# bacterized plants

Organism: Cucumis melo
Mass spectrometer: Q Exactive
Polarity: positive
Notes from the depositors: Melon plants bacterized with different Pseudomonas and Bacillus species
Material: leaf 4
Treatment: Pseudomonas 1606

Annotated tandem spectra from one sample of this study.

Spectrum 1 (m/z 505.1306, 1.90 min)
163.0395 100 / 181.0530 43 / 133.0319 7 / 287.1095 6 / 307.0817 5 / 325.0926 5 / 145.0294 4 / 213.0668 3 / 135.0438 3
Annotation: Unknown.

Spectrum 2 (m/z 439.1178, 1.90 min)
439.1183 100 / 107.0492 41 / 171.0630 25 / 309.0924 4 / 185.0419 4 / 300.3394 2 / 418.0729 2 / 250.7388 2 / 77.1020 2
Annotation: Unassigned.

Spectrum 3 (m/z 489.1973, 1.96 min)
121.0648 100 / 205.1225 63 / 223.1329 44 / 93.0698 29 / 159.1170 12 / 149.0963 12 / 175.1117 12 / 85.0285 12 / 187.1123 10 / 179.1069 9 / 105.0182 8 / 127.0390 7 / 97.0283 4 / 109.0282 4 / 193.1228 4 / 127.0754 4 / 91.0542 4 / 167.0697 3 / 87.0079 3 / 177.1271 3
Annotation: The ion is C22H33O12+. (p = 0.94).
Annotated peaks: 223.1329: C13H19O3+ | 205.1225: C13H17O2+ | 187.1123: C13H15O+ | 179.1069: C11H15O2+ | 175.1117: C12H15O+ | 159.1170: C12H15+ | 149.0963: C10H13O+ | 127.0390: C6H7O3+ | 121.0648: C8H9O+ | 109.0282: C6H5O2+ | 105.0182: C3H5O4+ | 97.0283: C5H5O2+ | 93.0698: C7H9+ | 85.0285: C4H5O2+

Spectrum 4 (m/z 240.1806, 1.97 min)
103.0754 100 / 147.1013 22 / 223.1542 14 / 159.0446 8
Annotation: C10H22O5, seen as [M+NH4]+; assigned to Tetraglyme, COCCOCCOCCOCCOC. Likely class: Organooxygen compounds. (p = 0.97).
Possible structures for C10H22O5 [M+NH4]+ (probability): Tetraglyme, COCCOCCOCCOCCOC 0.97 | none of these 0.03
Annotated peaks: 223.1542: C10H23O5+ loss of NH3 | 147.1013: C7H15O3+ (*CCOCCOCCOC) | 103.0754: C5H11O2+ (*CCOCCOC)

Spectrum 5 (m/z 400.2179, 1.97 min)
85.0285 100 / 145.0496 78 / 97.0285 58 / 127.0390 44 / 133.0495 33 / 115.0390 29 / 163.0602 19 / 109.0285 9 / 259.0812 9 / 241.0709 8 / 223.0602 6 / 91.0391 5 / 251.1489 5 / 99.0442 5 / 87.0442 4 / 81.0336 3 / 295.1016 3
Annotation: Ion C16H34NO10+, likely [M+NH4]+ of C16H30O10; structure open. (p = 1.00).
Possible structures for C16H30O10 [M+NH4]+ (probability): CC(C)CCOC1OC(COC2OCC(O)C(O)C2O)C(O)C(O)C1O 0.13 | CCCCCOC1OC(COC2OCC(O)C(O)C2O)C(O)C(O)C1O (in silico) 0.07 | none of these 0.80
Annotated peaks: 251.1489: C11H23O6+ loss of C5H11NO4 | 163.0602: C6H11O5+ | 145.0496: C6H9O4+ | 133.0495: C5H9O4+ | 127.0390: C6H7O3+ | 115.0390: C5H7O3+ | 109.0285: C6H5O2+ | 99.0442: C5H7O2+ | 97.0285: C5H5O2+ | 91.0391: C3H7O3+ | 85.0285: C4H5O2+

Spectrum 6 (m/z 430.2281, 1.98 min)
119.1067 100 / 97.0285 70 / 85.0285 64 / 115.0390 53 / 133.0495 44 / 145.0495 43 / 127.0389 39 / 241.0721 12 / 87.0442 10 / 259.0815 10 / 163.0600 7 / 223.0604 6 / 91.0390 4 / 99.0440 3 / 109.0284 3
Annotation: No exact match. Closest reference: 3-Hexenylvicianoside, CCC=CCCOC1OC(COC2OCC(O)C(O)C2O)C(O)C(O)C1O ([M+NH4]+ 412.2177), shifted by +18.0106 (+H2O). (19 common, 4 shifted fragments) That gives C17H36NO11+. Treat the relationship as a lead only.
Annotated peaks: 223.0604: C11H11O5+ | 163.0600: C6H11O5+ | 145.0495: C6H9O4+ | 133.0495: C5H9O4+ | 127.0389: C6H7O3+ | 119.1067: C6H15O2+ | 115.0390: C5H7O3+ | 109.0284: C6H5O2+ | 99.0440: C5H7O2+ | 97.0285: C5H5O2+ | 91.0390: C3H7O3+ | 87.0442: C4H7O2+ | 85.0285: C4H5O2+

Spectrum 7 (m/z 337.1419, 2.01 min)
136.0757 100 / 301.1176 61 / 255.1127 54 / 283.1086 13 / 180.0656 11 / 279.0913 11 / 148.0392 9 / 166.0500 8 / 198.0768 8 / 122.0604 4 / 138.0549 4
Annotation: No confident match or formula.

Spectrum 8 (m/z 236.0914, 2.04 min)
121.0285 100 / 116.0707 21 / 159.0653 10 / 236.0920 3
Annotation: Ion C12H14NO4+, likely [M+H]+ of C12H13NO4; structure open. (p = 0.98).
Annotated peaks: 236.0920: C12H14NO4+ (precursor) | 159.0653: C7H11O4+ loss of C5H3N | 121.0285: C7H5O2+ loss of C5H9NO2 | 116.0707: C5H10NO2+ loss of C7H4O2

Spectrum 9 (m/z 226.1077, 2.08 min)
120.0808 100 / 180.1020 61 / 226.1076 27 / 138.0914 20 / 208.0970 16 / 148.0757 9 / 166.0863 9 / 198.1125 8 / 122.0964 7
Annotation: Ion C11H16NO4+, likely [M+H]+ of C11H15NO4; structure open. (p = 0.96).
Annotated peaks: 226.1076: C11H16NO4+ (precursor) | 208.0970: C11H14NO3+ loss of H2O | 198.1125: C10H16NO3+ loss of CO | 180.1020: C10H14NO2+ loss of CH2O2 | 166.0863: C9H12NO2+ loss of C2H4O2 | 148.0757: C9H10NO+ loss of C2H6O3 | 138.0914: C8H12NO+ loss of C3H4O3 | 122.0964: C8H12N+ loss of C3H4O4 | 120.0808: C8H10N+ loss of C3H6O4

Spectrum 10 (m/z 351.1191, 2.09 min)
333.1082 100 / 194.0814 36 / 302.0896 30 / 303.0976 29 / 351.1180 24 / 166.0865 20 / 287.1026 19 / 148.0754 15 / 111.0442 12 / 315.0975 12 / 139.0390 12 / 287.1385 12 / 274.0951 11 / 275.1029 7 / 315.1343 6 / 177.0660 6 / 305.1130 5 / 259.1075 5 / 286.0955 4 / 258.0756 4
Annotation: The ion is C16H19N2O7+. (p = 0.99).
Annotated peaks: 351.1180: C16H19N2O7+ (precursor) | 333.1082: C16H17N2O6+ loss of H2O | 315.0975: C16H15N2O5+ loss of 2 H2O | 305.1130: C15H17N2O5+ loss of CH2O2 | 303.0976: C15H15N2O5+ loss of CH4O2 | 302.0896: C15H14N2O5+• | 287.1026: C15H15N2O4+ loss of CH2O2 + H2O | 275.1029: C14H15N2O4+ loss of C2H4O3 | 274.0951: C14H14N2O4+• | 259.1075: C14H15N2O3+ loss of C2H4O4 | 258.0756: C14H12NO4+ loss of C2H7NO3 | 194.0814: C10H12NO3+ loss of C6H7NO4 | 177.0660: C9H9N2O2+ loss of C7H10O5 | 166.0865: C9H12NO2+ loss of C7H7NO5 | 148.0754: C9H10NO+ | 139.0390: C7H7O3+ | 111.0442: C6H7O2+

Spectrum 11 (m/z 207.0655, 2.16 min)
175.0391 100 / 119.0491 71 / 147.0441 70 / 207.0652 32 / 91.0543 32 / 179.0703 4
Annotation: The ion is C11H11O4+. Likely class: Cinnamic acids and derivatives. (p = 1.00).
Annotated peaks: 207.0652: C11H11O4+ (precursor) | 175.0391: C10H7O3+ loss of CH4O | 147.0441: C9H7O2+ loss of C2H4O2 | 119.0491: C8H7O+ loss of C3H4O3 | 91.0543: C7H7+ loss of C4H4O4

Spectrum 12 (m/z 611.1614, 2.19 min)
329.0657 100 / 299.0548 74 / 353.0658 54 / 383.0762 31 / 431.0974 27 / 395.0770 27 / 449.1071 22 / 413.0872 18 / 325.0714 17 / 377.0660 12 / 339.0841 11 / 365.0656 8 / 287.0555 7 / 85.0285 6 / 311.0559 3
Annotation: The ion is C27H31O16+. (p = 1.00).
Annotated peaks: 449.1071: C21H21O11+ loss of C6H10O5 | 431.0974: C21H19O10+ loss of C6H12O6 | 413.0872: C21H17O9+ loss of C6H14O7 | 383.0762: C20H15O8+ | 353.0658: C19H13O7+ | 329.0657: C17H13O7+ | 325.0714: C18H13O6+ | 299.0548: C16H11O6+ | 287.0555: C15H11O6+ | 85.0285: C4H5O2+

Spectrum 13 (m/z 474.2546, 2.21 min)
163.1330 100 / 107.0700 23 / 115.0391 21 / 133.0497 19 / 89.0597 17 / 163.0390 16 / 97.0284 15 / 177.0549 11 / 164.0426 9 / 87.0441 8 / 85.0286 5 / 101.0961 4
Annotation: Ion C19H40NO12+, likely [M+NH4]+ of C19H36O12; structure open. (p = 0.97).
Annotated peaks: 177.0549: C10H9O3+ | 163.1330: C8H19O3+ | 163.0390: C9H7O3+ | 133.0497: C5H9O4+ | 115.0391: C5H7O3+ | 107.0700: C4H11O3+ | 101.0961: C6H13O+ | 97.0284: C5H5O2+ | 89.0597: C4H9O2+ | 87.0441: C4H7O2+ | 85.0286: C4H5O2+

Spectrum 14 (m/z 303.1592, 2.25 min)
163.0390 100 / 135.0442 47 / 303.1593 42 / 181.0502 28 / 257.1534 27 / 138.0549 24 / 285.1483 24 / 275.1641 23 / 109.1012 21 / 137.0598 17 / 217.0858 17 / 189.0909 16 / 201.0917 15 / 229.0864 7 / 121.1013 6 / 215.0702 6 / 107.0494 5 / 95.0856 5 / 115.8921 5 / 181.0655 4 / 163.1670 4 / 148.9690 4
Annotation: The ion is C18H23O4+. (p = 1.00).
Annotated peaks: 303.1593: C18H23O4+ (precursor) | 285.1483: C18H21O3+ loss of H2O | 275.1641: C17H23O3+ loss of CO | 257.1534: C17H21O2+ loss of CH2O2 | 229.0864: C14H13O3+ loss of C4H10O | 217.0858: C13H13O3+ loss of C5H10O | 215.0702: C13H11O3+ loss of C5H12O | 201.0917: C13H13O2+ loss of C5H10O2 | 189.0909: C12H13O2+ loss of C6H10O2 | 181.0502: C9H9O4+ loss of C9H14 | 163.0390: C9H7O3+ loss of C9H16O | 137.0598: C8H9O2+ loss of C10H14O2 | 135.0442: C8H7O2+ loss of C10H16O2 | 121.1013: C9H13+ loss of C9H10O4 | 109.1012: C8H13+ loss of C10H10O4 | 107.0494: C7H7O+ loss of C11H16O3 | 95.0856: C7H11+

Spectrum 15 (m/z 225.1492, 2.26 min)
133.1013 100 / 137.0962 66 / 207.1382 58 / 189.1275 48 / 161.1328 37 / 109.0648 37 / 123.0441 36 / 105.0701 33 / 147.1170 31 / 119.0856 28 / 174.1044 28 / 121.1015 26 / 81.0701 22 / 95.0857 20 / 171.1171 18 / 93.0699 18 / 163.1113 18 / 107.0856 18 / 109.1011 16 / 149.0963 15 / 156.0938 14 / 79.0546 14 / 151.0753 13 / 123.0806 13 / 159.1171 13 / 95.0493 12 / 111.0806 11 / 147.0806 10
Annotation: The ion is C13H21O3+. (p = 1.00).
Annotated peaks: 207.1382: C13H19O2+ loss of H2O | 189.1275: C13H17O+ loss of 2 H2O | 174.1044: C12H14O+• | 171.1171: C13H15+ loss of 3 H2O | 163.1113: C11H15O+ loss of C2H6O2 | 161.1328: C12H17+ loss of CH2O2 + H2O | 159.1171: C12H15+ loss of CH6O3 | 156.0938: C12H12+• | 151.0753: C9H11O2+ loss of C4H10O | 149.0963: C10H13O+ loss of C3H8O2 | 147.1170: C11H15+ loss of C2H6O3 | 147.0806: C10H11O+ loss of C3H10O2 | 137.0962: C9H13O+ loss of C4H8O2 | 133.1013: C10H13+ loss of C3H8O3 | 123.0806: C8H11O+ loss of C5H10O2 | 123.0441: C7H7O2+ loss of C6H14O | 121.1015: C9H13+ loss of C4H8O3 | 119.0856: C9H11+ loss of C4H10O3 | 111.0806: C7H11O+ loss of C6H10O2 | 109.1011: C8H13+ loss of C5H8O3 | 109.0648: C7H9O+ loss of C6H12O2 | 107.0856: C8H11+ loss of C5H10O3 | 105.0701: C8H9+ loss of C5H12O3 | 95.0857: C7H11+ loss of C6H10O3 | 95.0493: C6H7O+ loss of C7H14O2 | 93.0699: C7H9+ loss of C6H12O3 | 81.0701: C6H9+ loss of C7H12O3 | 79.0546: C6H7+ loss of C7H14O3

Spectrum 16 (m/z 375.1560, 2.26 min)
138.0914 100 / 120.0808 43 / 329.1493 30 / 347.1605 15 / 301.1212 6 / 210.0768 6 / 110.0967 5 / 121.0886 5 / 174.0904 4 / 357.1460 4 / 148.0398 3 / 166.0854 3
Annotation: Ion C19H23N2O6+, likely [M+H]+ of C19H22N2O6; structure open. (p = 0.74).
Annotated peaks: 347.1605: C18H23N2O5+ loss of CO | 329.1493: C18H21N2O4+ loss of CH2O2 | 210.0768: C10H12NO4+ loss of C9H11NO2 | 138.0914: C8H12NO+ | 120.0808: C8H10N+ | 110.0967: C7H12N+

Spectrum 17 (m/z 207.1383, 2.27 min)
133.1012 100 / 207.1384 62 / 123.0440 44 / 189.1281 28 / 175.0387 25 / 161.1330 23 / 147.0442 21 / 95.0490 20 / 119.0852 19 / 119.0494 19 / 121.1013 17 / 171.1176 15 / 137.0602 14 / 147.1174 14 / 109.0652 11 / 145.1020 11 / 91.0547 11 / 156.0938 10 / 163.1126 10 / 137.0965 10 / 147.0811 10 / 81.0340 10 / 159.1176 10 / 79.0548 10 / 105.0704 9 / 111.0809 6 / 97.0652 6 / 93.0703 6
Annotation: The ion is C13H19O2+. (p = 1.00).
Annotated peaks: 207.1384: C13H19O2+ (precursor) | 189.1281: C13H17O+ loss of H2O | 171.1176: C13H15+ loss of 2 H2O | 163.1126: C11H15O+ loss of C2H4O | 161.1330: C12H17+ loss of CH2O2 | 159.1176: C12H15+ loss of CH4O2 | 156.0938: C12H12+• | 147.1174: C11H15+ loss of C2H4O2 | 147.0811: C10H11O+ loss of C3H8O | 145.1020: C11H13+ loss of C2H6O2 | 137.0965: C9H13O+ loss of C4H6O | 137.0602: C8H9O2+ loss of C5H10 | 133.1012: C10H13+ loss of C3H6O2 | 123.0440: C7H7O2+ loss of C6H12 | 121.1013: C9H13+ loss of C4H6O2 | 119.0852: C9H11+ loss of C4H8O2 | 119.0494: C8H7O+ loss of C5H12O | 111.0809: C7H11O+ loss of C6H8O | 109.0652: C7H9O+ loss of C6H10O | 105.0704: C8H9+ loss of C5H10O2 | 97.0652: C6H9O+ loss of C7H10O | 95.0490: C6H7O+ loss of C7H12O | 93.0703: C7H9+ loss of C6H10O2 | 91.0547: C7H7+ loss of C6H12O2 | 81.0340: C5H5O+ loss of C8H14O | 79.0548: C6H7+ loss of C7H12O2

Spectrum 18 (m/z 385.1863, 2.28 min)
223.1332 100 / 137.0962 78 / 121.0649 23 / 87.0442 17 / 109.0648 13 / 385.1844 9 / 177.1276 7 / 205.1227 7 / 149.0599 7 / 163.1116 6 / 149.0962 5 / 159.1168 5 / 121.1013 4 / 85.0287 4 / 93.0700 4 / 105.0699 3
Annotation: Ion C19H29O8+, likely [M+H]+ of C19H28O8; structure open. (p = 0.98).
Possible structures for C19H28O8 [M+H]+ (probability): CC1=CC(=O)CC(C)(C)C1C=CC(=O)COC1OC(CO)C(O)C(O)C1O (in silico) 0.10 | Excoecarioside B, CC1C=CC2(O1)C(COC1OC(CO)C(O)C(O)C1O)=CC(=O)CC2(C)C 0.07 | none of these 0.83
Annotated peaks: 385.1844: C19H29O8+ (precursor) | 223.1332: C13H19O3+ loss of C6H10O5 | 205.1227: C13H17O2+ loss of C6H12O6 | 177.1276: C12H17O+ | 163.1116: C11H15O+ | 159.1168: C12H15+ | 149.0962: C10H13O+ | 149.0599: C9H9O2+ | 137.0962: C9H13O+ | 121.1013: C9H13+ | 121.0649: C8H9O+ | 109.0648: C7H9O+ | 87.0442: C4H7O2+

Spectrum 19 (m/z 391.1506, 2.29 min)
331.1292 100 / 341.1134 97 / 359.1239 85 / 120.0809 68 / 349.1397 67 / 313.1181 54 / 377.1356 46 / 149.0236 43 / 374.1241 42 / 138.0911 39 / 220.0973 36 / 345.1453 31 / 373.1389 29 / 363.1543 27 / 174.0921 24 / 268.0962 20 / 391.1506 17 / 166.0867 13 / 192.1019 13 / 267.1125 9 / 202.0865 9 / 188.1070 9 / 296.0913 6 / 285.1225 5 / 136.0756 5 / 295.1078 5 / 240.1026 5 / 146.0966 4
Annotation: Ion C19H23N2O7+, likely [M+H]+ of C19H22N2O7; structure open. (p = 0.76).
Annotated peaks: 391.1506: C19H23N2O7+ (precursor) | 377.1356: C18H21N2O7+ loss of CH2 | 374.1241: C19H20NO7+ loss of NH3 | 373.1389: C19H21N2O6+ loss of H2O | 363.1543: C18H23N2O6+ loss of CO | 359.1239: C18H19N2O6+ loss of CH4O | 349.1397: C17H21N2O6+ loss of C2H2O | 345.1453: C18H21N2O5+ loss of CH2O2 | 341.1134: C18H17N2O5+ loss of CH6O2 | 331.1292: C17H19N2O5+ loss of C2H4O2 | 313.1181: C17H17N2O4+ loss of C2H6O3 | 296.0913: C17H14NO4+ loss of C2H9NO3 | 295.1078: C17H15N2O3+ loss of C2H8O4 | 285.1225: C16H17N2O3+ loss of C3H6O4 | 268.0962: C16H14NO3+ loss of C3H9NO4 | 267.1125: C16H15N2O2+ loss of C3H8O5 | 240.1026: C15H14NO2+ loss of C4H9NO5 | 220.0973: C12H14NO3+ loss of C7H9NO4 | 202.0865: C12H12NO2+ loss of C7H11NO5 | 192.1019: C11H14NO2+ loss of C8H9NO5 | 188.1070: C12H14NO+ | 174.0921: C11H12NO+ | 166.0867: C9H12NO2+ | 149.0236: C8H5O3+ | 146.0966: C10H12N+ | 138.0911: C8H12NO+ | 136.0756: C8H10NO+ | 120.0809: C8H10N+

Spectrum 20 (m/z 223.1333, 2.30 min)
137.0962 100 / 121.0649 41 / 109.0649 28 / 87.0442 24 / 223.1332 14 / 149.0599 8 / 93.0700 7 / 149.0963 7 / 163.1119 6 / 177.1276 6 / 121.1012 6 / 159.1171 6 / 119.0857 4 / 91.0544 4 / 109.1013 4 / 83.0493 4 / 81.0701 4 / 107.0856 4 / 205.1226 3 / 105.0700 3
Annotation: The ion is C13H19O3+. (p = 1.00).
Annotated peaks: 223.1332: C13H19O3+ (precursor) | 177.1276: C12H17O+ loss of CH2O2 | 163.1119: C11H15O+ loss of C2H4O2 | 159.1171: C12H15+ loss of CH2O2 + H2O | 149.0963: C10H13O+ loss of C3H6O2 | 149.0599: C9H9O2+ loss of C4H10O | 137.0962: C9H13O+ loss of C4H6O2 | 121.1012: C9H13+ loss of C4H6O3 | 121.0649: C8H9O+ loss of C5H10O2 | 119.0857: C9H11+ loss of C4H8O3 | 109.1013: C8H13+ loss of C5H6O3 | 109.0649: C7H9O+ loss of C6H10O2 | 93.0700: C7H9+ loss of C6H10O3 | 91.0544: C7H7+ loss of C6H12O3 | 87.0442: C4H7O2+ loss of C9H12O | 83.0493: C5H7O+ loss of C8H12O2 | 81.0701: C6H9+ loss of C7H10O3

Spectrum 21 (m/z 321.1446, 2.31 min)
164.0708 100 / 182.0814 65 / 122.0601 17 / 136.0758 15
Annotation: The ion is C16H21N2O5+. (p = 0.98).
Annotated peaks: 182.0814: C9H12NO3+ loss of C7H9NO2 | 164.0708: C9H10NO2+ loss of C7H11NO3 | 136.0758: C8H10NO+ loss of C8H11NO4 | 122.0601: C7H8NO+ loss of C9H13NO4

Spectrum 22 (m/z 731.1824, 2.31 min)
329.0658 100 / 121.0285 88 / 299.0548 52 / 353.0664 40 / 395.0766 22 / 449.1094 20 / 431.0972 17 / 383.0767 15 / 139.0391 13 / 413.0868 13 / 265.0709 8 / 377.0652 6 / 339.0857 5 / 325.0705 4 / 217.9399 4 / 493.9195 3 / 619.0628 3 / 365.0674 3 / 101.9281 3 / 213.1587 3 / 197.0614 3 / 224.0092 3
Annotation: Ion C34H35O18+, likely [M+H]+ of C34H34O18; structure open. (p = 1.00).
Annotated peaks: 449.1094: C21H21O11+ | 431.0972: C21H19O10+ | 413.0868: C21H17O9+ | 395.0766: C21H15O8+ | 383.0767: C20H15O8+ | 377.0652: C21H13O7+ | 353.0664: C19H13O7+ | 339.0857: C19H15O6+ | 329.0658: C17H13O7+ | 299.0548: C16H11O6+ | 265.0709: C13H13O6+ | 139.0391: C7H7O3+ | 121.0285: C7H5O2+
